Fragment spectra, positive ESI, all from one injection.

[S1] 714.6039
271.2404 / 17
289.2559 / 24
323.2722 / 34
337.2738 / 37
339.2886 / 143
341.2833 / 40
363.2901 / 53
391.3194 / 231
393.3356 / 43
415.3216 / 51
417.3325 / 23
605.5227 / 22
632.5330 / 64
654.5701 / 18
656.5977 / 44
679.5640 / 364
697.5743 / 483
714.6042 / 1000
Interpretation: diacylglycerol; DG 42:6; C45H76O5; [M+NH4]+. tR 494 s.
Peak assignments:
323.2722 = C24H35+
337.2738 = C21H37O3+
339.2886 = C21H39O3+
341.2833 = C24H37O+
363.2901 = C23H39O3+
391.3194 = C25H43O3+
393.3356 = C25H45O3+
415.3216 = C27H43O3+
417.3325 = C27H45O3+
632.5330 = C40H72O5+•
656.5977 = C43H78NO3+ loss of C2H2O2
679.5640 = C45H75O4+ loss of H2O + NH3
697.5743 = C45H77O5+ loss of NH3
714.6042 = C45H80NO5+ precursor

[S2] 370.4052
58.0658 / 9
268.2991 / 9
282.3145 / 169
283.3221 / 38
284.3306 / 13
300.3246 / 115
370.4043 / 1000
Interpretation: Ion formula C24H52NO+; adduct and structure open. Likely class: Organonitrogen compounds. tR 505 s.
Peak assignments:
58.0658 = C3H8N+
268.2991 = C18H38N+
282.3145 = C19H40N+ loss of C5H12O
284.3306 = C19H42N+ loss of C5H10O
300.3246 = C19H42NO+ loss of C5H10
370.4043 = C24H52NO+ precursor

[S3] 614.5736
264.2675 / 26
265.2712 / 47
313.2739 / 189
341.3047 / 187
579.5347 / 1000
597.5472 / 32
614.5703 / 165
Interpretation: Tentative composition C37H76NO5+. tR 506 s.
Peak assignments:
313.2739 = C19H37O3+
341.3047 = C21H41O3+
579.5347 = C37H71O4+ loss of H2O + NH3
614.5703 = C37H76NO5+ precursor

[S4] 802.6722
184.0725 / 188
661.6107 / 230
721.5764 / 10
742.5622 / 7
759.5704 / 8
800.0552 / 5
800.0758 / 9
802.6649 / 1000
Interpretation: Lipid: PC O-38:1 (C46H92NO7P, [M+H]+). tR 507 s.
Peak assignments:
184.0725 = C5H15NO4P+
661.6107 = C43H81O4+
802.6649 = C46H93NO7P+ precursor

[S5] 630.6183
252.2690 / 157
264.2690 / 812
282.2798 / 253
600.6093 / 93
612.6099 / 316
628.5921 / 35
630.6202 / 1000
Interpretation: Ion formula C42H80NO2+; adduct and structure open. Likely class: Sphingolipids. tR 509 s.
Peak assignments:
252.2690 = C17H34N+
264.2690 = C18H34N+
282.2798 = C18H36NO+
600.6093 = C41H78NO+ loss of CH2O
612.6099 = C42H78NO+ loss of H2O
630.6202 = C42H80NO2+ precursor

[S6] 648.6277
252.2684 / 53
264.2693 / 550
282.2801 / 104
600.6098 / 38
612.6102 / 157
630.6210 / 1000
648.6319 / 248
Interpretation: ceramide; Cer 18:1;O2/24:1; C42H81NO3; [M+H]+. tR 509 s.
Peak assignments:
252.2684 = C17H34N+
264.2693 = C18H34N+
282.2801 = C18H36NO+
612.6102 = C42H78NO+ loss of 2 H2O
630.6210 = C42H80NO2+ loss of H2O
648.6319 = C42H82NO3+ precursor

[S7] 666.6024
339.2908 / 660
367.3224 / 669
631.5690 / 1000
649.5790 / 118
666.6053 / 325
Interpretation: Ion formula C41H80NO5+; adduct and structure open. Likely class: Glycerolipids. tR 509 s.
Peak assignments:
367.3224 = C23H43O3+
631.5690 = C41H75O4+ loss of H2O + NH3
649.5790 = C41H77O5+ loss of NH3
666.6053 = C41H80NO5+ precursor

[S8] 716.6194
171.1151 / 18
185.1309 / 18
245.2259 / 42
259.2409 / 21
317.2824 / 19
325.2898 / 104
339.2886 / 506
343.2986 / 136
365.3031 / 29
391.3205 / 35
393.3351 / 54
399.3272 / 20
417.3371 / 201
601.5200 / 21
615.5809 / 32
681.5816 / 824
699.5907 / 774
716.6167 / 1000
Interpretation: DG 18:1_24:4, C45H78O5, [M+NH4]+; diacylglycerol by its class-specific fragments. tR 512 s.
Peak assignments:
245.2259 = C18H29+
325.2898 = C24H37+
339.2886 = C21H39O3+
343.2986 = C24H39O+
391.3205 = C25H43O3+
393.3351 = C25H45O3+
417.3371 = C27H45O3+
681.5816 = C45H77O4+ loss of H2O + NH3
699.5907 = C45H79O5+ loss of NH3
716.6167 = C45H82NO5+ precursor

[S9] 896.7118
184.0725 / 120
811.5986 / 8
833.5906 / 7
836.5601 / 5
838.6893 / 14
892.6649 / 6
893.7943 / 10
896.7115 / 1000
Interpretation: phosphatidylcholine; PC 44:3; C52H98NO8P; [M+H]+. Sum composition; the individual chains are not resolved. tR 515 s.
Peak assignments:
184.0725 = C5H15NO4P+
896.7115 = C52H99NO8P+ precursor

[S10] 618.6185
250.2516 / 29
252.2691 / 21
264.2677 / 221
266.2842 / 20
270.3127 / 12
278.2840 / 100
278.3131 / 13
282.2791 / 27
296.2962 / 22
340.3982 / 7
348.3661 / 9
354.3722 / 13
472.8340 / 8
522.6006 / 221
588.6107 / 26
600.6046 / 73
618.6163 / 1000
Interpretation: Level 3: Cer 41:1;O2 | C41H81NO3 | [M+H-H2O]+. tR 518 s.
Peak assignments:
250.2516 = C17H32N+
252.2691 = C17H34N+
264.2677 = C18H34N+
266.2842 = C18H36N+
278.2840 = C19H36N+
282.2791 = C18H36NO+
296.2962 = C19H38NO+
354.3722 = C23H48NO+
588.6107 = C40H78NO+ loss of CH2O
600.6046 = C41H78NO+ loss of H2O
618.6163 = C41H80NO2+ precursor

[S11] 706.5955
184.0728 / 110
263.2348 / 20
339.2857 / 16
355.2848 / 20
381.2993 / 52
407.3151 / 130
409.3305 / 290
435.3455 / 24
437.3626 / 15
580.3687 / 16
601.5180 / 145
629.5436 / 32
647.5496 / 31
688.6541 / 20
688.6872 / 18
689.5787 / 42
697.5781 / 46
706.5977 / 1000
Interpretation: [M+NH4]+ of TG 40:3, C43H76O6 (rule-based lipid annotation). tR 519 s.
Peak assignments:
263.2348 = C18H31O+
355.2848 = C21H39O4+
381.2993 = C23H41O4+
407.3151 = C25H43O4+
409.3305 = C25H45O4+
435.3455 = C27H47O4+
437.3626 = C27H49O4+
601.5180 = C39H69O4+
647.5496 = C40H73NO5+•
706.5977 = C43H80NO6+ precursor

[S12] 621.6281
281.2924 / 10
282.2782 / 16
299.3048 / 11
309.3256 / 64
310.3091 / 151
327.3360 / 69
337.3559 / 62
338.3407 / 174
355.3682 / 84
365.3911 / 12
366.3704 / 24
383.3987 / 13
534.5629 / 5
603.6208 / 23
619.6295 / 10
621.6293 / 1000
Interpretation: Ion C40H81N2O2+, likely [M+H]+ of C40H80N2O2; structure open. tR 524 s.
Peak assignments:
282.2782 = C18H36NO+
299.3048 = C18H39N2O+
309.3256 = C20H41N2+
310.3091 = C20H40NO+
327.3360 = C20H43N2O+
337.3559 = C22H45N2+
338.3407 = C22H44NO+
355.3682 = C22H47N2O+
366.3704 = C24H48NO+
383.3987 = C24H51N2O+
603.6208 = C40H79N2O+ loss of H2O
621.6293 = C40H81N2O2+ precursor
Chance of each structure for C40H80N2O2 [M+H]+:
CCCCCCCCCCCCCCCCCCCC(=O)NCCNC(=O)CCCCCCCCCCCCCCCCC (in silico), p=21%
other, p=79%

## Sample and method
Source: Homo sapiens
Method: QTOF positive mode
Treatment: oleic acid
Dose: 200 uM
Material: cells
Genotype: PPP1R3B overexpression
Medium: delipidated serum DMEM
Strain: Huh7 Lok cell line
Time: 24 h
Title: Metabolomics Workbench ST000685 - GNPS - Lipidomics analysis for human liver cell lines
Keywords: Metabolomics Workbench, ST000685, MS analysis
